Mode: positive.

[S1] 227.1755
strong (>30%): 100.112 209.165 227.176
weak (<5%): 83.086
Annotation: Fragment formulas: 209.165 C12H21N2O+, 100.112 C6H14N+, 83.086 C6H11+. Ion formula C12H23N2O2+; adduct and structure open. Observed at 14.7 min.

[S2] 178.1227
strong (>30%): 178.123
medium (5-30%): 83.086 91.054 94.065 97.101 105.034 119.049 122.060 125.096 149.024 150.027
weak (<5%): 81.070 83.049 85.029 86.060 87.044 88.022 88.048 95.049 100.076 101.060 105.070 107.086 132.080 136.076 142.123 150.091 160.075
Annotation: Fragment formulas: 122.060 C7H8NO+, 119.049 C8H7O+, 105.034 C7H5O+, 97.101 C7H13+. Likely formula C11H15NO ([M+H]+, ion C11H16NO+). Observed at 14.7 min.

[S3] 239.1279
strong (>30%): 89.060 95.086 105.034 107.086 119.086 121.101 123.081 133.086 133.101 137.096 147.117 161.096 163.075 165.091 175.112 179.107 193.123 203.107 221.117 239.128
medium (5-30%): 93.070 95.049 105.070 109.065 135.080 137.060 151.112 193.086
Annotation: Assigned ions: 221.117 C13H17O3+, 193.123 C12H17O2+, 179.107 C11H15O2+, 163.075 C10H11O2+, 105.034 C7H5O+, 89.060 C4H9O2+. Likely formula C13H18O4 ([M+H]+, ion C13H19O4+). Observed at 14.7 min.

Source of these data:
Source given for the study: environmental samples
Instrument: Q Exactive
Study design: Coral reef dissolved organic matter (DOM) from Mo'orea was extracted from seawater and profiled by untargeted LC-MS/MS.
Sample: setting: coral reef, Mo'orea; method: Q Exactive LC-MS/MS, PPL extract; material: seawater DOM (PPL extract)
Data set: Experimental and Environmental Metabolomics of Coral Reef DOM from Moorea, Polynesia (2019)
